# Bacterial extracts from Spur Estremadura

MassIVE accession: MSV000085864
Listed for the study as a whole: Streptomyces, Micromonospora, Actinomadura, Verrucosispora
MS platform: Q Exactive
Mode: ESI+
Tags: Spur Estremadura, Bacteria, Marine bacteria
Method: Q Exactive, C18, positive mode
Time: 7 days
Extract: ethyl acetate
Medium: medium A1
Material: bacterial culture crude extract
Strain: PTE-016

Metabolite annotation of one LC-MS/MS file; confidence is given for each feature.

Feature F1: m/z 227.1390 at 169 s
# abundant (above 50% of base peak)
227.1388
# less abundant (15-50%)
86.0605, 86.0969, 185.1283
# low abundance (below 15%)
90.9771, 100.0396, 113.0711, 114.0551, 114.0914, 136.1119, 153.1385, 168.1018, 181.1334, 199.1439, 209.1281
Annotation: Tentative: cyclo(L-Leu-L-4-Hyp) (C11H18N2O3, [M+H]+), C1(=O)C(CC(C)C)NC(=O)C2CC(O)CN12, or a close isomer. Compound class: Carboxylic acids and derivatives.
Fragment ions: 86.0605: C4H8NO+; 86.0969: C5H12N+; 114.0551: C5H8NO2+; 114.0914: C6H12NO+; 136.1119: C9H14N+ loss of C2H5NO3; 153.1385: C9H17N2+ loss of C2H2O3; 181.1334: C10H17N2O+ loss of CH2O2; 199.1439: C10H19N2O2+ loss of CO; 227.1388: C11H19N2O3+ (precursor)

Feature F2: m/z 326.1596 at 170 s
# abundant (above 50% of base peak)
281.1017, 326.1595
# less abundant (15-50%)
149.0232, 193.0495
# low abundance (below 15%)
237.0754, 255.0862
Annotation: The ion is C16H24NO6+. (p = 0.97).
Fragment ions: 149.0232: C8H5O3+; 193.0495: C10H9O4+; 237.0754: C12H13O5+ loss of C4H11NO; 255.0862: C12H15O6+ loss of C4H9N; 281.1017: C14H17O6+ loss of C2H7N; 326.1595: C16H24NO6+ (precursor)

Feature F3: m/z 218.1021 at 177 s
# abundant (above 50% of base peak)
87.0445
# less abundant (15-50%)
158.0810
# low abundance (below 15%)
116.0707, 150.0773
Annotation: Likely formula C9H15NO5 ([M+H]+, ion C9H16NO5+). Class: Carboxylic acids and derivatives. (p = 0.96).
Candidates for C9H15NO5 [M+H]+, with the chance of each: CC(=O)OCCN1CC(O)CC1C(=O)O (in silico) 7%; 2-[2-acetyloxyethyl(formyl)amino]ethyl acetate, CC(=O)OCCN(C=O)CCOC(C)=O 4%; other 89%
Fragment ions: 87.0445: C4H7O2+; 116.0707: C5H10NO2+; 158.0810: C7H12NO3+ loss of C2H4O2

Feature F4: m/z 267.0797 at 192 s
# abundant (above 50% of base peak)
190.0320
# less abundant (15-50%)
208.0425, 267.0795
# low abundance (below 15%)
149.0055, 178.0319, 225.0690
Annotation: Ion formula probably C12H15N2O3S+. (p = 0.83).
Fragment ions: 149.0055: C8H5OS+; 190.0320: C10H8NOS+ loss of C2H7NO2; 208.0425: C10H10NO2S+ loss of C2H5NO; 225.0690: C10H13N2O2S+ loss of C2H2O; 267.0795: C12H15N2O3S+ (precursor)

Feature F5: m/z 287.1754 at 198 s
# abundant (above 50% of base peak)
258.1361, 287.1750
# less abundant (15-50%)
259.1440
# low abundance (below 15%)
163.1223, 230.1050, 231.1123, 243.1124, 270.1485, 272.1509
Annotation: The ion is C17H23N2O2+. (p = 0.99).
Fragment ions: 243.1124: C14H15N2O2+ loss of C3H8; 258.1361: C15H18N2O2+•; 259.1440: C15H19N2O2+ loss of C2H4; 270.1485: C17H20NO2+ loss of NH3; 287.1750: C17H23N2O2+ (precursor)

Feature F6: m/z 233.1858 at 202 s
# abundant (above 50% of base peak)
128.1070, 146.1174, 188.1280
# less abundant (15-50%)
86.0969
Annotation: The ion is C11H25N2O3+. (p = 0.97).
Candidates for C11H21NO3 [M+NH4]+, with the chance of each: 7-(butanoylamino)heptanoic acid, CCCC(=O)NCCCCCCC(=O)O 18%; other 82%
Fragment ions: 86.0969: C5H12N+; 128.1070: C7H14NO+; 146.1174: C7H16NO2+ loss of C4H9NO; 188.1280: C9H18NO3+ loss of C2H7N

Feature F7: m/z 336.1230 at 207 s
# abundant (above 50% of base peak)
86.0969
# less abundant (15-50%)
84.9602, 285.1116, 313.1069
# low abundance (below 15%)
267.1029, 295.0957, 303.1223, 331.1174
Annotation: Unknown.

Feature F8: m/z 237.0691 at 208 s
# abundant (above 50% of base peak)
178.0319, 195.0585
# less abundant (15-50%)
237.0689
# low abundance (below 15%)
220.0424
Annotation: Likely formula C11H12N2O2S ([M+H]+, ion C11H13N2O2S+). (p = 0.93).
Fragment ions: 178.0319: C9H8NOS+ loss of C2H5NO; 195.0585: C9H11N2OS+ loss of C2H2O; 220.0424: C11H10NO2S+ loss of NH3; 237.0689: C11H13N2O2S+ (precursor)

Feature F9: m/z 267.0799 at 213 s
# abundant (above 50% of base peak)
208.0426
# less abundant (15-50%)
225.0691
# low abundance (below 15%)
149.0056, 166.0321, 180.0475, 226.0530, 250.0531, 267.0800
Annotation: Likely formula C12H14N2O3S ([M+H]+, ion C12H15N2O3S+). (p = 0.96).
Fragment ions: 149.0056: C8H5OS+; 166.0321: C8H8NOS+; 208.0426: C10H10NO2S+ loss of C2H5NO; 225.0691: C10H13N2O2S+ loss of C2H2O; 226.0530: C10H12NO3S+ loss of C2H3N; 250.0531: C12H12NO3S+ loss of NH3; 267.0800: C12H15N2O3S+ (precursor)

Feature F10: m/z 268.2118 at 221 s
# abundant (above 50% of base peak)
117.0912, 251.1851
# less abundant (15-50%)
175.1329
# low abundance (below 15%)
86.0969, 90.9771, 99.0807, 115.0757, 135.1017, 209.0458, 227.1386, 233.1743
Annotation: Likely formula C12H26O5 ([M+NH4]+, ion C12H30NO5+). Class: Organooxygen compounds. (p = 0.98).
Candidates for C12H26O5 [M+NH4]+, with the chance of each: 3-[3-[3-(3-hydroxypropoxy)propoxy]propoxy]propan-1-ol, OCCCOCCCOCCCOCCCO 22%; CC(O)COCC(C)OC(C)COCC(C)O 10%; CC(O)COC(C)COCC(C)OCC(C)O 3%; other 65%
Fragment ions: 99.0807: C6H11O+; 115.0757: C6H11O2+; 117.0912: C6H13O2+; 175.1329: C9H19O3+ loss of C3H11NO2; 233.1743: C12H25O4+ loss of H2O + NH3; 251.1851: C12H27O5+ loss of NH3

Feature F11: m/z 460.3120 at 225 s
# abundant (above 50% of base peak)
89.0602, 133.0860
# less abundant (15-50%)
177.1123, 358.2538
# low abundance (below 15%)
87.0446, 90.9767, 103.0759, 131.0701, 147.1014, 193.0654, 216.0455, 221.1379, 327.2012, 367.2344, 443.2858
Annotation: Likely formula C20H42O10 ([M+NH4]+, ion C20H46NO10+). Class: Organooxygen compounds. (p = 0.97).
Candidates for C20H42O10 [M+NH4]+, with the chance of each: CC(O)COC(C)COCCOCCOCCOCCOCCOCCOCCO (in silico) 9%; CC(CO)OCC(C)OCCOCCOCCOCCOCCOCCOCCO (in silico) 6%; other 85%
Fragment ions: 87.0446: C4H7O2+; 89.0602: C4H9O2+; 103.0759: C5H11O2+; 131.0701: C6H11O3+; 133.0860: C6H13O3+; 177.1123: C8H17O4+; 221.1379: C10H21O5+; 443.2858: C20H43O10+ loss of NH3

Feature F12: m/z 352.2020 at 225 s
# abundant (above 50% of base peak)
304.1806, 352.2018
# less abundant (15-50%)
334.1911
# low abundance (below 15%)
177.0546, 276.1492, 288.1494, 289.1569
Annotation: Likely formula C21H25N3O2 ([M+H]+, ion C21H26N3O2+). (p = 0.72).
Fragment ions: 288.1494: C19H18N3+ loss of C2H8O2; 304.1806: C20H22N3+ loss of CH4O2; 334.1911: C21H24N3O+ loss of H2O; 352.2018: C21H26N3O2+ (precursor)

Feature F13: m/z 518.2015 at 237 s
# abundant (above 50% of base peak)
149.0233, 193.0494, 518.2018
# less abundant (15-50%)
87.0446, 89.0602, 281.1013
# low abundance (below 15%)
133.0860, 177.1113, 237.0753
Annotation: Precursor ion composition C26H32NO10+; no structure assigned.
Fragment ions: 87.0446: C4H7O2+; 89.0602: C4H9O2+; 133.0860: C6H13O3+; 149.0233: C8H5O3+; 193.0494: C10H9O4+; 237.0753: C12H13O5+; 281.1013: C14H17O6+; 518.2018: C26H32NO10+ (precursor)

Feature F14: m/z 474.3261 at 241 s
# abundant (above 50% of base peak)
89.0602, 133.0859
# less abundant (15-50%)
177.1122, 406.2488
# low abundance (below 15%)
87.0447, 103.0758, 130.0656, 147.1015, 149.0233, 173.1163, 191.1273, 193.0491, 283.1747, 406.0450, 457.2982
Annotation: Likely formula C21H44O10 ([M+NH4]+, ion C21H48NO10+). Class: Organooxygen compounds. (p = 0.95).
Candidates for C21H44O10 [M+NH4]+, with the chance of each: CCOCCOCCOCCOCCOCCOCCOCCOCCOCCOC 12%; other 88%
Fragment ions: 87.0447: C4H7O2+; 89.0602: C4H9O2+; 103.0758: C5H11O2+; 133.0859: C6H13O3+; 147.1015: C7H15O3+; 177.1122: C8H17O4+; 193.0491: C10H9O4+

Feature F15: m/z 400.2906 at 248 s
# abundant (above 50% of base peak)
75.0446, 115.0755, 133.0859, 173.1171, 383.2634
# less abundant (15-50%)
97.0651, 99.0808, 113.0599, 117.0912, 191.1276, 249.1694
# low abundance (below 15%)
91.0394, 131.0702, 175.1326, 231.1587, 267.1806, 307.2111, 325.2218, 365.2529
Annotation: Likely formula C18H38O8 ([M+NH4]+, ion C18H42NO8+). (p = 0.90).
Fragment ions: 75.0446: C3H7O2+; 91.0394: C3H7O3+; 97.0651: C6H9O+; 99.0808: C6H11O+; 113.0599: C6H9O2+; 115.0755: C6H11O2+; 117.0912: C6H13O2+; 133.0859: C6H13O3+; 173.1171: C9H17O3+; 175.1326: C9H19O3+; 191.1276: C9H19O4+; 267.1806: C12H27O6+; 307.2111: C15H31O6+ loss of C3H11NO2; 325.2218: C15H33O7+ loss of C3H9NO; 383.2634: C18H39O8+ loss of NH3

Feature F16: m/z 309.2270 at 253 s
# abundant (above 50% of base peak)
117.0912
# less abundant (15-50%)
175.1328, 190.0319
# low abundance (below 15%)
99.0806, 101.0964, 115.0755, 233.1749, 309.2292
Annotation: Likely formula C15H32O6 ([M+H]+, ion C15H33O6+). Class: Organooxygen compounds. (p = 0.97).
Candidates for C15H32O6 [M+H]+, with the chance of each: PPG (5), CC(O)COC(C)COC(C)COC(C)COC(C)CO 20%; OCCCOCCCOCCCOCCCOCCCO 10%; CC(O)COCC(C)OC(C)COCC(C)OC(C)CO 8%; CC(O)COC(C)COCC(C)OCC(C)OCC(C)O 5%; CC(O)COCC(C)OCC(C)OCC(C)OCC(C)O (in silico) 3%; other 54%
Fragment ions: 99.0806: C6H11O+; 115.0755: C6H11O2+; 117.0912: C6H13O2+; 175.1328: C9H19O3+; 309.2292: C15H33O6+ (precursor)

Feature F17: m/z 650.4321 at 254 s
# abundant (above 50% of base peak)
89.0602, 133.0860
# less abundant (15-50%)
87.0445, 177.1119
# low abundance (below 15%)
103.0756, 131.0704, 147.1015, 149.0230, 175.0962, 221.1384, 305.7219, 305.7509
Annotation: Likely formula C29H60O14 ([M+NH4]+, ion C29H64NO14+). Class: Organooxygen compounds. (p = 0.92).
Fragment ions: 87.0445: C4H7O2+; 89.0602: C4H9O2+; 133.0860: C6H13O3+; 175.0962: C8H15O4+; 177.1119: C8H17O4+

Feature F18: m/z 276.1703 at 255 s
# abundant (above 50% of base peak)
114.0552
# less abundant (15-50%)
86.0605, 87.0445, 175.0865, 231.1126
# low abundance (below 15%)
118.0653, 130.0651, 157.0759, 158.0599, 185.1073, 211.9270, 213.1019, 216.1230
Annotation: Ion formula probably C15H22N3O2+. (p = 0.51).
Fragment ions: 86.0605: C4H8NO+; 87.0445: C4H7O2+; 114.0552: C5H8NO2+; 118.0653: C8H8N+; 130.0651: C9H8N+; 157.0759: C10H9N2+; 158.0599: C10H8NO+; 175.0865: C10H11N2O+; 185.1073: C12H13N2+ loss of C3H9NO2; 213.1019: C13H13N2O+ loss of C2H9NO; 231.1126: C13H15N2O2+ loss of C2H7N

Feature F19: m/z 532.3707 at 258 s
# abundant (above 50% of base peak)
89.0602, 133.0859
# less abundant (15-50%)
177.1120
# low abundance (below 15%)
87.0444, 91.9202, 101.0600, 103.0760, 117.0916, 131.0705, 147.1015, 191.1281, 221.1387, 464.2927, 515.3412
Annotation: Likely formula C24H50O11 ([M+NH4]+, ion C24H54NO11+). Class: Organooxygen compounds. (p = 0.94).
Candidates for C24H50O11 [M+NH4]+, with the chance of each: CC(CO)OCC(C)OCC(C)OCC(C)OCCOCCOCCOCCOCCOCCO (in silico) 8%; CCCCOCCOCCOCCOCCOCCOCCOCCOCCOCCOCCO 8%; CCC(C)OCCOCCOCCOCCOCCOCCOCCOCCOCCOCCO 4%; other 80%
Fragment ions: 87.0444: C4H7O2+; 89.0602: C4H9O2+; 103.0760: C5H11O2+; 133.0859: C6H13O3+; 147.1015: C7H15O3+; 177.1120: C8H17O4+; 191.1281: C9H19O4+; 515.3412: C24H51O11+ loss of NH3

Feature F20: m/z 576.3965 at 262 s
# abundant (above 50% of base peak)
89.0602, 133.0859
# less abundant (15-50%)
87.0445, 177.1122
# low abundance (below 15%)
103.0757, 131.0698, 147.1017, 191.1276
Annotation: Likely formula C26H54O12 ([M+NH4]+, ion C26H58NO12+). Class: Organooxygen compounds. (p = 0.96).
Candidates for C26H54O12 [M+NH4]+, with the chance of each: COCCOCCOCCOCCOCCOCCOCCOCCOCCOCCOCCOC(C)C 21%; CCCOCCOCCOCCOCCOCCOCCOCCOCCOCCOCCOCCOC 9%; CCCOCCOCCOCCOCC(COCCOCCOCCOC)OCCOCCOCCOC 4%; other 66%
Fragment ions: 87.0445: C4H7O2+; 89.0602: C4H9O2+; 103.0757: C5H11O2+; 131.0698: C6H11O3+; 133.0859: C6H13O3+; 147.1017: C7H15O3+; 177.1122: C8H17O4+; 191.1276: C9H19O4+

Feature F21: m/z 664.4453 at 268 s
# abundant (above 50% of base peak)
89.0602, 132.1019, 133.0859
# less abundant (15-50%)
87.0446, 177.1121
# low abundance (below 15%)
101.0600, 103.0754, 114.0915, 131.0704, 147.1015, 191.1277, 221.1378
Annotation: The ion is C30H66NO14+. Class: Organooxygen compounds. (p = 0.97).
Fragment ions: 87.0446: C4H7O2+; 89.0602: C4H9O2+; 103.0754: C5H11O2+; 131.0704: C6H11O3+; 133.0859: C6H13O3+; 147.1015: C7H15O3+; 177.1121: C8H17O4+

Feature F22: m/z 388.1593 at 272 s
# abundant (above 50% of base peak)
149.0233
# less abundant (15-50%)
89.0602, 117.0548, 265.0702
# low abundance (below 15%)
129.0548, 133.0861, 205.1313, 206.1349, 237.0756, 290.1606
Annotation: Likely formula C17H22O9 ([M+NH4]+, ion C17H26NO9+). Class: Benzene and substituted derivatives. (p = 0.97).
Fragment ions: 89.0602: C4H9O2+; 117.0548: C5H9O3+; 149.0233: C8H5O3+; 237.0756: C12H13O5+; 290.1606: C13H24NO6+ loss of C4H2O3

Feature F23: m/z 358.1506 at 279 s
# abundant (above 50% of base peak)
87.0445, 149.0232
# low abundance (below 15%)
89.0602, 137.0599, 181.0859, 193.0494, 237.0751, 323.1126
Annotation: Likely formula C16H20O8 ([M+NH4]+, ion C16H24NO8+). Class: Benzene and substituted derivatives. (p = 0.98).
Candidates for C16H20O8 [M+NH4]+, with the chance of each: CC(=O)OCCOCCOC(=O)c1ccccc1C(=O)OCCO (in silico) 13%; other 87%
Fragment ions: 87.0445: C4H7O2+; 89.0602: C4H9O2+; 137.0599: C8H9O2+; 149.0232: C8H5O3+; 181.0859: C10H13O3+; 193.0494: C10H9O4+; 323.1126: C16H19O7+ loss of H2O + NH3

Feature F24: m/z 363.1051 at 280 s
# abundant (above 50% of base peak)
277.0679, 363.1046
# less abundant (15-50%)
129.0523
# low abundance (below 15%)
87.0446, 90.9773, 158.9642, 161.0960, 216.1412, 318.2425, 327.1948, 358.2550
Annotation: Likely formula C16H20O8 ([M+Na]+, ion C16H20NaO8+). Class: Benzene and substituted derivatives. (p = 0.94).
Candidates for C16H20O8 [M+Na]+, with the chance of each: CC(=O)OCCOC(=O)c1ccccc1C(=O)OCCOCCO (in silico) 5%; O=C(O)CCCOC(=O)c1ccccc1C(=O)OCCOCCO (in silico) 5%; other 90%
Fragment ions: 87.0446: C4H7O2+; 129.0523: C4H10NaO3+; 277.0679: C12H14NaO6+ loss of C4H6O2; 363.1046: C16H20NaO8+ (precursor)

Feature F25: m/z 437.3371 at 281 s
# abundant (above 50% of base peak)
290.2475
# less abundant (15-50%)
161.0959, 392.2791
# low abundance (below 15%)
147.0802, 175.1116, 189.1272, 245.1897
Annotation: Level 4: C25H44N2O4 | [M+H]+.
Fragment ions: 161.0959: C11H13O+; 175.1116: C12H15O+; 189.1272: C13H17O+; 245.1897: C17H25O+; 290.2475: C19H32NO+; 392.2791: C23H38NO4+ loss of C2H7N
